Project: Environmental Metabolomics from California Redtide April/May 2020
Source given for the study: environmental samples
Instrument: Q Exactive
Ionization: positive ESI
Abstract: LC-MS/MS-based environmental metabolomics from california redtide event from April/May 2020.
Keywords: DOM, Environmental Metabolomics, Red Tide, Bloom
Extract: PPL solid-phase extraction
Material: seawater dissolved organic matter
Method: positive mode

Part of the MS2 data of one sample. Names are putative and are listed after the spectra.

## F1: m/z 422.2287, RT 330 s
* 84.045 (19) C4H6NO+
* 86.097 (44) C5H12N+
* 98.060 (16) C5H8NO+
* 102.055 (4) C4H8NO2+
* 116.071 (40) C5H10NO2+
* 120.081 (100) C8H10N+
* 121.065 (5) C8H9O+
* 126.055 (5) C6H8NO2+
* 127.039 (4) C6H7O3+
* 136.076 (7) C8H10NO+
* 138.091 (17) C8H12NO+
* 144.065 (8) C6H10NO3+
* 163.075 (6) C10H11O2+
* 170.117 (22) C9H16NO2+
* 179.070 (8) C10H11O3+
* 180.102 (100) C10H14NO2+
* 183.113 (34) C9H15N2O2+
* 196.097 (11) C10H14NO3+
* 197.129 (61) C10H17N2O2+
* 199.180 (12) C11H23N2O+
* 215.139 (98) C10H19N2O3+
* 225.123 (26) C11H17N2O3+
* 243.134 (30) C11H19N2O4+
* 279.170 (6) C15H23N2O3+
* 291.134 (5) C15H19N2O4+
* 305.149 (9)
* 323.160 (21) C16H23N2O5+ loss of C5H9NO
* 422.226 (8) precursor
## F2: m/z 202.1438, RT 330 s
* 79.055 (9) C6H7+
* 81.070 (4) C6H9+
* 83.086 (11) C6H11+
* 93.070 (6) C7H9+
* 97.102 (37) C7H13+
* 107.086 (34) C8H11+ loss of C2H9NO3
* 111.081 (5) C7H11O+ loss of C3H9NO2
* 124.112 (11) C8H14N+ loss of C2H6O3
* 125.096 (50) C8H13O+ loss of C2H7NO2
* 135.080 (26) C9H11O+ loss of CH9NO2
* 142.123 (14) C8H16NO+ loss of C2H4O2
* 152.107 (14) C9H14NO+ loss of CH6O2
* 153.091 (21) C9H13O2+ loss of CH7NO
* 170.117 (100) C9H16NO2+ loss of CH4O
* 171.101 (4) C9H15O3+ loss of CH5N
## F3: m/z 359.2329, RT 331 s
* 85.040 (11) C3H5N2O+
* 86.097 (8) C5H12N+
* 91.055 (7) C7H7+
* 93.070 (10) C7H9+
* 95.086 (6) C7H11+
* 97.040 (6) C4H5N2O+
* 105.070 (10) C8H9+
* 107.086 (21) C8H11+
* 121.101 (8)
* 122.097 (21) C8H12N+
* 125.071 (6) C6H9N2O+
* 133.101 (25)
* 135.080 (22) C9H11O+
* 146.096 (11) C10H12N+
* 149.096 (30) C10H13O+
* 160.112 (10) C11H14N+
* 161.096 (26) C11H13O+
* 164.107 (25) C10H14NO+
* 174.091 (5) C11H12NO+
* 176.107 (17) C11H14NO+
* 178.123 (10) C11H16NO+
* 188.107 (7) C12H14NO+
* 196.133 (12) C11H18NO2+
* 205.134 (80) C12H17N2O+
* 233.128 (5) C13H17N2O2+
* 251.139 (5) C13H19N2O3+
* 341.222 (6)
* 359.233 (100) precursor
## F4: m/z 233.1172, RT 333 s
* 81.070 (20) C6H9+
* 91.055 (17) C7H7+
* 93.070 (16) C7H9+
* 95.050 (37) C6H7O+
* 95.086 (30) C7H11+
* 97.065 (47) C6H9O+
* 105.070 (38) C8H9+
* 107.086 (79) C8H11+
* 109.065 (18) C7H9O+
* 109.101 (16) C8H13+
* 117.070 (19) C9H9+
* 119.086 (100) C9H11+
* 123.081 (49)
* 131.086 (44) C10H11+
* 137.096 (16) C9H13O+ loss of C5H4O2
* 145.065 (22) C10H9O+ loss of C4H8O2
* 145.101 (48)
* 147.055 (17)
* 147.080 (32) C10H11O+ loss of C4H6O2
* 151.075 (81) C9H11O2+ loss of C5H6O
* 155.085 (28) C12H11+ loss of C2H6O3
* 159.080 (50) C11H11O+ loss of C3H6O2
* 159.117 (19) C12H15+ loss of C2H2O3
* 173.096 (88) C12H13O+ loss of C2H4O2
* 173.132 (17)
* 187.148 (17)
* 201.091 (42) C13H13O2+ loss of CH4O
* 215.143 (19)
## F5: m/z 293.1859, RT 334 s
* 86.097 (44) C5H12N+
* 120.081 (100) C8H10N+
* 146.117 (26) C7H16NO2+
* 180.102 (31) C10H14NO2+
* 293.184 (6) precursor
## F6: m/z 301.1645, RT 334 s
* 79.055 (26) C6H7+
* 81.034 (33) C5H5O+
* 91.055 (8) C7H7+
* 93.070 (31) C7H9+
* 95.050 (7) C6H7O+
* 99.044 (95) C5H7O2+
* 107.086 (17) C8H11+
* 117.070 (14) C9H9+
* 121.065 (20) C8H9O+
* 121.101 (9)
* 123.044 (19) C7H7O2+
* 129.070 (7) C10H9+
* 131.070 (52) C6H11O3+
* 131.085 (36) C10H11+
* 145.065 (9) C10H9O+
* 145.101 (20)
* 149.096 (25) C10H13O+
* 153.091 (8) C9H13O2+
* 155.070 (12) C8H11O3+
* 155.085 (27) C12H11+
* 159.080 (33) C11H11O+
* 173.096 (73) C12H13O+
* 191.106 (25) C12H15O2+
* 201.091 (100) C13H13O2+
* 205.122 (22) C13H17O2+ loss of C2H8O4
* 215.107 (6) C14H15O2+ loss of CH10O4
* 219.101 (11) C13H15O3+ loss of C2H10O3
* 233.117 (58) C14H17O3+ loss of CH8O3
## F7: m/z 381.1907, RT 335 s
* 83.086 (12) C6H11+
* 86.097 (22)
* 87.045 (19) C4H7O2+
* 107.086 (10) C8H11+
* 120.081 (18)
* 121.084 (9)
* 149.060 (12) C9H9O2+
* 151.075 (9) C9H11O2+
* 173.096 (12) C12H13O+
* 173.128 (12)
* 180.102 (9)
* 181.105 (10)
* 191.070 (46) C11H11O3+
* 219.101 (12) C13H15O3+
* 233.117 (11) C14H17O3+
* 257.153 (10) C17H21O2+
* 259.133 (14) C16H19O3+
* 261.112 (14) C15H17O4+
* 261.148 (21) C16H21O3+
* 277.143 (9) C16H21O4+
* 285.148 (16) C18H21O3+ loss of C2H8O4
* 287.128 (28) C17H19O4+ loss of C3H10O3
* 299.164 (9) C19H23O3+ loss of CH6O4
* 303.159 (100) C18H23O4+ loss of C2H6O3
* 327.159 (12) C20H23O4+ loss of 3 H2O
* 345.169 (98) C20H25O5+ loss of 2 H2O
* 363.180 (21) C20H27O6+ loss of H2O
* 381.194 (13) precursor
## F8: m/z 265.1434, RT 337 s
* 91.055 (14) C7H7+
* 93.070 (17) C7H9+
* 105.070 (16) C8H9+
* 109.029 (64) C6H5O2+
* 117.070 (30) C9H9+
* 119.086 (26) C9H11+
* 121.101 (14)
* 129.070 (14) C10H9+
* 131.086 (61) C10H11+
* 145.065 (20) C10H9O+
* 145.101 (37)
* 147.081 (16) C10H11O+
* 155.085 (37) C12H11+
* 159.080 (54) C11H11O+
* 159.117 (15) C12H15+
* 173.096 (100) C12H13O+ loss of C3H8O3
* 175.075 (20) C11H11O2+ loss of C4H10O2
* 187.112 (14) C13H15O+ loss of C2H6O3
* 191.107 (33) C12H15O2+ loss of C3H6O2
* 201.091 (87) C13H13O2+ loss of C2H8O2
* 201.127 (23) C14H17O+ loss of CH2O2 + H2O
* 205.122 (34) C13H17O2+ loss of C2H4O2
* 217.122 (41) C14H17O2+ loss of CH4O2
* 219.138 (14) C14H19O2+ loss of CH2O2
* 229.122 (59) C15H17O2+ loss of 2 H2O
* 233.117 (29) C14H17O3+ loss of CH4O
* 247.133 (69) C15H19O3+ loss of H2O
* 265.143 (57) precursor
## F9: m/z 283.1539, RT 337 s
* 79.055 (45) C6H7+
* 81.034 (41) C5H5O+
* 89.060 (27) C4H9O2+
* 93.070 (50) C7H9+
* 97.065 (36) C6H9O+
* 99.044 (25) C5H7O2+
* 107.086 (32) C8H11+
* 109.065 (24) C7H9O+
* 117.070 (27) C9H9+
* 121.065 (26) C8H9O+
* 123.081 (26)
* 131.086 (63) C10H11+
* 139.075 (31) C8H11O2+
* 145.101 (39)
* 149.096 (34) C10H13O+
* 155.086 (40) C12H11+
* 159.080 (50)
* 167.070 (33) C9H11O3+
* 173.096 (99) C12H13O+
* 177.091 (30) C11H13O2+
* 185.081 (34) C9H13O4+ loss of C6H10O
* 191.107 (39) C12H15O2+ loss of C3H8O3
* 201.091 (100) C13H13O2+ loss of C2H10O3
* 205.122 (44) C13H17O2+ loss of C2H6O3
* 219.102 (25) C13H15O3+ loss of C2H8O2
* 223.989 (34)
* 233.117 (52) C14H17O3+ loss of CH6O2
* 283.150 (27)
## F10: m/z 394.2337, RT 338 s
* 84.045 (5) C4H6NO+
* 86.097 (30) C5H12N+
* 101.071 (16) C4H9N2O+
* 120.081 (42) C8H10N+
* 142.123 (5) C8H16NO+
* 143.118 (7) C7H15N2O+
* 180.102 (50) C10H14NO2+
* 185.165 (6) C10H21N2O+
* 187.144 (100) C9H19N2O2+
* 215.139 (17) C10H19N2O3+
## F11: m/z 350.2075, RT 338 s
* 79.055 (7) C6H7+
* 86.097 (37) C5H12N+
* 93.070 (10) C7H9+
* 99.044 (19) C5H7O2+
* 120.081 (100) C8H10N+
* 121.065 (11) C8H9O+
* 131.070 (18) C6H11O3+
* 143.118 (56) C7H15N2O+
* 149.096 (4) C10H13O+
* 153.091 (6) C9H13O2+
* 163.075 (5) C10H11O2+
* 171.113 (6) C8H15N2O2+
* 173.096 (9) C12H13O+
* 180.102 (86) C10H14NO2+
* 201.091 (18) C13H13O2+
* 233.117 (18) C14H17O3+
## F12: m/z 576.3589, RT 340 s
* 86.097 (5)
* 89.060 (19) C4H9O2+
* 101.060 (94) C5H9O2+
* 117.055 (100) C5H9O3+
* 133.086 (12)
* 161.081 (10) C7H13O4+
## F13: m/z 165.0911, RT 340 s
* 91.055 (16) C7H7+ loss of C3H6O2
* 93.070 (5) C7H9+ loss of C3H4O2
* 95.086 (4) C7H11+ loss of C3H2O2
* 105.070 (12) C8H9+ loss of C2H4O2
* 107.086 (6) C8H11+ loss of C2H2O2
* 109.065 (12) C7H9O+ loss of C3H4O
* 109.101 (5) C8H13+ loss of C2O2
* 117.070 (4) C9H9+ loss of CH4O2
* 119.086 (45) C9H11+ loss of CH2O2
* 121.101 (5)
* 123.081 (13)
* 137.096 (8) C9H13O+ loss of CO
* 147.080 (100) C10H11O+ loss of H2O
* 165.091 (45) precursor
## F14: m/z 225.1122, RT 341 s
* 85.029 (6) C4H5O2+
* 91.055 (5) C7H7+
* 109.065 (5) C7H9O+
* 109.101 (6) C8H13+
* 119.086 (17) C9H11+
* 123.081 (7)
* 123.117 (6) C9H15+
* 137.060 (6) C8H9O2+ loss of C4H8O2
* 137.096 (5) C9H13O+ loss of C3H4O3
* 147.080 (91) C10H11O+ loss of C2H6O3
* 149.096 (4) C10H13O+ loss of C2H4O3
* 165.091 (100) C10H13O2+ loss of C2H4O2
* 167.071 (6) C9H11O3+ loss of C3H6O
* 171.117 (8)
* 189.127 (5)
* 193.086 (7) C11H13O3+ loss of CH4O
* 207.138 (8)
* 211.096 (5) C11H15O4+ loss of CH2
## F15: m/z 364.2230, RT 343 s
* 86.097 (69) C5H12N+
* 120.081 (94) C8H10N+
* 153.091 (5) C9H13O2+
* 157.133 (71) C8H17N2O+
* 163.075 (5) C10H11O2+
* 180.102 (100) C10H14NO2+
* 185.128 (14) C9H17N2O2+
## F16: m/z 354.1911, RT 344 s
* 80.050 (23) C5H6N+
* 88.040 (42) C3H6NO2+
* 95.086 (36) C7H11+
* 102.055 (8) C4H8NO2+
* 119.086 (10) C9H11+
* 120.081 (5) C8H10N+
* 133.101 (8)
* 140.071 (12) C7H10NO2+
* 145.101 (7)
* 155.107 (9) C9H15O2+
* 157.101 (9) C12H13+
* 161.096 (9) C11H13O+
* 166.086 (13) C9H12NO2+
* 173.096 (7) C12H13O+
* 174.128 (6) C12H16N+
* 175.112 (18) C12H15O+
* 177.091 (5) C11H13O2+
* 191.107 (5) C12H15O2+
* 202.123 (24) C13H16NO+
* 203.107 (15) C13H15O2+
* 205.122 (10) C13H17O2+
* 207.138 (7) C13H19O2+
* 230.117 (11)
* 234.149 (18) C14H20NO2+
* 262.144 (24) C15H20NO3+ loss of C3H8O3
* 294.170 (77) C16H24NO4+ loss of C2H4O2
* 322.165 (9) C17H24NO5+ loss of CH4O
* 354.191 (100) precursor
## F17: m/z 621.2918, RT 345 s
* 101.060 (5) C5H9O2+
* 122.060 (7) C7H8NO+
* 138.091 (10) C8H12NO+
* 226.110 (10)
* 239.118 (6) C15H15N2O+
* 285.123 (8) C16H17N2O3+
* 299.139 (73) C17H19N2O3+
* 300.147 (7)
* 325.118 (4) C18H17N2O4+
* 343.129 (100) C18H19N2O5+
* 344.137 (5)
* 345.144 (21) C18H21N2O5+
* 559.291 (4) C32H39N4O5+ loss of CH2O3
* 603.280 (4)
## F18: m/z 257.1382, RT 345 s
* 95.086 (17) C7H11+
* 97.065 (16) C6H9O+
* 99.044 (49) C5H7O2+
* 107.086 (7) C8H11+
* 109.065 (14) C7H9O+
* 109.101 (16) C8H13+
* 119.086 (16) C9H11+
* 121.065 (16) C8H9O+
* 123.081 (100)
* 125.060 (9) C7H9O2+
* 133.101 (10)
* 135.044 (29) C8H7O2+
* 137.096 (32) C9H13O+
* 139.075 (14) C8H11O2+
* 141.055 (9) C7H9O3+
* 147.080 (21) C10H11O+
* 153.055 (17) C8H9O3+
* 161.096 (22) C11H13O+ loss of C2H8O4
* 165.091 (27) C10H13O2+ loss of C3H8O3
* 167.070 (19) C9H11O3+ loss of C4H10O2
* 179.107 (54) C11H15O2+ loss of C2H6O3
* 181.086 (32) C10H13O3+ loss of C3H8O2
* 189.091 (28) C12H13O2+ loss of CH8O3
* 197.117 (13) C11H17O3+ loss of C2H4O2
* 207.102 (29) C12H15O3+ loss of CH6O2
* 221.117 (24) C13H17O3+ loss of 2 H2O
* 239.128 (35) C13H19O4+ loss of H2O
* 257.137 (8) precursor
## F19: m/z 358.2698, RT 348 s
* 86.097 (100) C5H12N+
* 146.118 (41) C7H16NO2+
* 185.165 (80) C10H21N2O+
* 213.160 (29) C11H21N2O2+
* 259.202 (10) C13H27N2O3+ loss of C5H9NO
## F20: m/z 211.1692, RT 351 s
* 81.070 (6) C6H9+
* 83.050 (5) C5H7O+
* 85.065 (5) C5H9O+
* 93.070 (8) C7H9+
* 95.050 (15) C6H7O+
* 95.086 (23) C7H11+
* 99.044 (6) C5H7O2+
* 99.081 (100) C6H11O+
* 101.060 (5) C5H9O2+
* 105.034 (6)
* 105.070 (6) C8H9+
* 107.086 (8) C8H11+
* 109.101 (30) C8H13+
* 119.086 (6)
* 123.081 (6)
* 125.096 (5) C8H13O+ loss of C5H10O
* 133.065 (6)
* 133.101 (7)
* 135.117 (11) C10H15+ loss of C3H8O2
* 137.096 (18) C9H13O+ loss of C4H10O
* 149.060 (9)
* 151.075 (8)
* 151.112 (10) C10H15O+ loss of C3H8O
* 151.148 (5) C11H19+ loss of C2H4O2
* 155.107 (21) C9H15O2+ loss of C4H8
* 175.148 (9) C13H19+ loss of 2 H2O
* 193.159 (14) C13H21O+ loss of H2O
* 211.169 (22) precursor
## F21: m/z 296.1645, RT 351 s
* 87.045 (2) C4H7O2+
* 105.070 (2) C8H9+
* 109.065 (2) C7H9O+
* 111.044 (3) C6H7O2+
* 115.039 (5)
* 118.065 (2) C8H8N+
* 119.086 (4) C9H11+
* 121.101 (8)
* 123.080 (2)
* 127.075 (2) C7H11O2+
* 133.101 (5)
* 137.096 (3) C9H13O+
* 144.044 (7) C9H6NO+
* 145.086 (3)
* 155.061 (2)
* 161.096 (8) C11H13O+
* 165.091 (6) C10H13O2+
* 173.072 (3)
* 198.091 (2) C13H12NO+ loss of C6H10O
* 201.068 (7)
* 212.107 (4) C14H14NO+ loss of C5H8O
* 216.032 (2)
* 222.092 (2) C15H12NO+ loss of C4H10O
* 240.102 (17) C15H14NO2+ loss of C4H8
* 248.058 (2)
* 261.089 (3)
* 278.154 (17) C19H20NO+ loss of H2O
* 296.164 (100) precursor
## F22: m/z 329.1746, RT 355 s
* 93.070 (14) C7H9+
* 95.050 (11) C6H7O+
* 95.086 (13) C7H11+
* 97.065 (11) C6H9O+
* 101.060 (14) C5H9O2+
* 107.086 (14) C8H11+
* 109.065 (12) C7H9O+
* 119.086 (19) C9H11+
* 123.081 (12)
* 133.101 (13)
* 135.081 (12) C9H11O+
* 145.101 (26)
* 157.101 (32) C12H13+
* 181.086 (12) C10H13O3+
* 183.117 (14) C14H15+
* 203.107 (13) C13H15O2+
* 215.107 (19) C14H15O2+
* 223.148 (21) C17H19+
* 233.117 (18) C14H17O3+ loss of C6H8O
* 243.102 (12) C15H15O3+ loss of C5H10O
* 247.149 (12) C19H19+ loss of CH6O4
* 261.112 (16) C15H17O4+ loss of C5H8
* 265.159 (49) C19H21O+ loss of CH2O2 + H2O
* 269.154 (78) C18H21O2+ loss of C2H4O2
* 283.169 (32) C19H23O2+ loss of CH2O2
* 293.153 (47) C20H21O2+ loss of 2 H2O
* 311.164 (100) C20H23O3+ loss of H2O
* 329.176 (32) precursor

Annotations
F1 (422.2287): C21H32N3O6+; most likely C21H31N3O6 as [M+H]+. No structure assigned. Likely class: Polypeptides.
F2 (202.1438): C10H20NO3+; most likely C10H19NO3 as [M+H]+. No structure assigned. Likely class: Fatty Acyls.
Ranked candidates for C10H19NO3 [M+H]+: methyl 9-amino-9-oxononanoate, COC(=O)CCCCCCCC(N)=O, p=0.42 | 10-amino-10-oxodecanoic acid, NC(=O)CCCCCCCCC(=O)O, p=0.03 | 8-amino-3,6-dimethyl-8-oxooctanoic acid, CC(CCC(C)CC(=O)O)CC(N)=O, p=0.03 | other, p=0.52
F3 (359.2329): The ion is C21H31N2O3+.
F4 (233.1172): The ion is C14H17O3+.
F5 (293.1859): C16H25N2O3+; most likely C16H24N2O3 as [M+H]+. No structure assigned.
Ranked candidates for C16H24N2O3 [M+H]+: COC(=O)C(CC(C)C)NC(=O)C(N)Cc1ccccc1, p=0.46 | COC(=O)C(Cc1ccccc1)NC(=O)C(N)CC(C)C, p=0.07 | CCC(C)C(NC(=O)C(N)Cc1ccccc1)C(=O)OC (in silico), p=0.03 | other, p=0.44
F6 (301.1645): C15H25O6+; most likely C15H24O6 as [M+H]+. No structure assigned.
F7 (381.1907): Precursor ion composition C20H29O7+; no structure assigned.
F8 (265.1434): The ion is C15H21O4+.
F9 (283.1539): The ion is C15H23O5+.
F10 (394.2337): C20H32N3O5+; most likely C20H31N3O5 as [M+H]+. No structure assigned.
Ranked candidates for C20H31N3O5 [M+H]+: COC(=O)C(Cc1ccccc1)NC(=O)C(CC(C)C)NC(=O)C(N)C(C)O (in silico), p=0.12 | CCC(C)C(NC(=O)C(N)C(C)O)C(=O)NC(Cc1ccccc1)C(=O)OC (in silico), p=0.05 | other, p=0.83
F11 (350.2075): C18H28N3O4+; most likely C18H27N3O4 as [M+H]+. No structure assigned.
F12 (576.3589): C25H54NO13+; most likely C25H50O13 as [M+NH4]+. No structure assigned.
Ranked candidates for C25H50O13 [M+NH4]+: CCOC(=O)CCOCCOCCOCCOCCOCCOCCOCCOCCOCCOCCO, p=0.46 | CCOCCOCCOCCOCCOCCOCCOCCOCCOCCOCCOCC(=O)OC, p=0.11 | other, p=0.43
F13 (165.0911): The ion is C10H13O2+. Possibly an in-source product of F14.
F14 (225.1122): C12H17O4+; most likely C12H16O4 as [M+H]+. No structure assigned.
F15 (364.2230): C19H30N3O4+; most likely C19H29N3O4 as [M+H]+. No structure assigned.
Ranked candidates for C19H29N3O4 [M+H]+: COC(=O)C(Cc1ccccc1)NC(=O)C(C)NC(=O)C(N)CC(C)C (in silico), p=0.14 | COC(=O)C(Cc1ccccc1)NC(=O)C(CC(C)C)NC(=O)C(C)N (in silico), p=0.04 | other, p=0.82
F16 (354.1911): The ion is C18H28NO6+.
F17 (621.2918): C33H41N4O8+; most likely C33H40N4O8 as [M+H]+. No structure assigned.
Ranked candidates for C33H40N4O8 [M+H]+: C=CC1=C(C)C(=O)NC1(O)Cc1[nH]c(Cc2[nH]c3c(c2C)C(=O)CC3=C2NC(C(=O)O)C(C)C2CCC(=O)O)c(CC)c1CO, p=0.16 | C=CC1=C(C)C(=O)NC1(O)Cc1[nH]c(Cc2[nH]c3c(c2C)C(=O)CC3=C2NC(CC(=O)O)C(C)C2CC(=O)O)c(CC)c1CO, p=0.04 | other, p=0.80
F18 (257.1382): The ion is C13H21O5+.
F19 (358.2698): C18H36N3O4+; most likely C18H35N3O4 as [M+H]+. No structure assigned.
F20 (211.1692): The ion is C13H23O2+.
F21 (296.1645): C19H22NO2+; most likely C19H21NO2 as [M+H]+. No structure assigned.
F22 (329.1746): Precursor ion composition C20H25O4+; no structure assigned.
